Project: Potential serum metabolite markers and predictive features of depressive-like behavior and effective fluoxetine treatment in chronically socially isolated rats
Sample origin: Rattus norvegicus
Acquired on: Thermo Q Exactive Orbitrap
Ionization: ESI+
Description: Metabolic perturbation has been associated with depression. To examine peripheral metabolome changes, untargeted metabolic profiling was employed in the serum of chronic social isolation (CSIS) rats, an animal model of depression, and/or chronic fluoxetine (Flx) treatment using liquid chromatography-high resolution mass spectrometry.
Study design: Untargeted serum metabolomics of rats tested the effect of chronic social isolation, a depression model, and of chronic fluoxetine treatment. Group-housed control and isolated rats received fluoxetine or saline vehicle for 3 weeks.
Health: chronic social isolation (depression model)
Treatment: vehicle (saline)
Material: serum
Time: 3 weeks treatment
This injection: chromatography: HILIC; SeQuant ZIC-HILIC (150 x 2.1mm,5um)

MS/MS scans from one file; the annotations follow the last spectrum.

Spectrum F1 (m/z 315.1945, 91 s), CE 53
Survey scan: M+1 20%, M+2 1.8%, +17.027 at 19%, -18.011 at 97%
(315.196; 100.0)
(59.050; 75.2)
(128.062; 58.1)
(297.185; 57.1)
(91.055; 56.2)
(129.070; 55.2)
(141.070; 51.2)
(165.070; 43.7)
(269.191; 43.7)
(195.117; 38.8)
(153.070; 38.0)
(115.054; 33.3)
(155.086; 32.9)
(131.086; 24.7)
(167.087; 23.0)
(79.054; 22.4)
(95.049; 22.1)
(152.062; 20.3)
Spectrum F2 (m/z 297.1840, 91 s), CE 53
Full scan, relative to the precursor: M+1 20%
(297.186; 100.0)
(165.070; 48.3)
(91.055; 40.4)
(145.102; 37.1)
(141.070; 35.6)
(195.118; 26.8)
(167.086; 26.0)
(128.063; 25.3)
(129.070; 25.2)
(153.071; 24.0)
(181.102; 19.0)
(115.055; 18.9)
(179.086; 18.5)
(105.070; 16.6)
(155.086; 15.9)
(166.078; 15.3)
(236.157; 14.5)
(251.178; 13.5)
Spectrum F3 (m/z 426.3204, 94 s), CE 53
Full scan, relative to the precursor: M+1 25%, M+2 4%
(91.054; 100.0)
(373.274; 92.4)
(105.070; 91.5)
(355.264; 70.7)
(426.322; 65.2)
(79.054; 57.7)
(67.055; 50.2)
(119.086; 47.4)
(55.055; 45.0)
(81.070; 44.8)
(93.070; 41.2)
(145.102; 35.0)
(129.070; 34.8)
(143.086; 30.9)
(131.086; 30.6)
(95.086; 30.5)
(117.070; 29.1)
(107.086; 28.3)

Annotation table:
F1 (315.1945): Composition C20H27O3+; not identified further.
Fragment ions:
59.050 = C3H7O+
79.054 = C6H7+
91.055 = C7H7+
95.049 = C6H7O+
115.054 = C9H7+
128.062 = C10H8+•
129.070 = C10H9+ loss of C10H18O3
131.086 = C10H11+ loss of C10H16O3
141.070 = C11H9+ loss of C9H18O3
152.062 = C12H8+•
153.070 = C12H9+ loss of C8H18O3
155.086 = C12H11+ loss of C8H16O3
165.070 = C13H9+ loss of C7H18O3
167.087 = C13H11+ loss of C7H16O3
195.117 = C15H15+ loss of C5H12O3
269.191 = C19H25O+ loss of CH2O2
297.185 = C20H25O2+ loss of H2O
315.196 = C20H27O3+ precursor
F2 (297.1840): Precursor ion composition C20H25O2+; no structure assigned. Possibly an in-source product of F1.
Fragment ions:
91.055 = C7H7+
105.070 = C8H9+ loss of C12H16O2
115.055 = C9H7+ loss of C11H18O2
128.063 = C10H8+•
129.070 = C10H9+ loss of C10H16O2
141.070 = C11H9+ loss of C9H16O2
145.102 = C11H13+ loss of C9H12O2
153.071 = C12H9+ loss of C8H16O2
155.086 = C12H11+ loss of C8H14O2
165.070 = C13H9+ loss of C7H16O2
166.078 = C13H10+•
167.086 = C13H11+ loss of C7H14O2
179.086 = C14H11+ loss of C6H14O2
181.102 = C14H13+ loss of C6H12O2
195.118 = C15H15+ loss of C5H10O2
236.157 = C18H20+•
297.186 = C20H25O2+ precursor
F3 (426.3204): Tentative: cholic acid (C24H40O5, [M+NH4]+), CC(CCC(=O)O)C1CCC2C3C(O)CC4CC(O)CCC4(C)C3CC(O)C12C, or a close isomer. Compound class: Steroids and steroid derivatives.
Fragment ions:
55.055 = C4H7+
67.055 = C5H7+
79.054 = C6H7+
81.070 = C6H9+
91.054 = C7H7+
93.070 = C7H9+
95.086 = C7H11+
105.070 = C8H9+
107.086 = C8H11+
117.070 = C9H9+
119.086 = C9H11+
129.070 = C10H9+
131.086 = C10H11+
143.086 = C11H11+
145.102 = C11H13+
355.264 = C24H35O2+ loss of H9NO3
373.274 = C24H37O3+ loss of 2 H2O + NH3
426.322 = C24H44NO5+ precursor
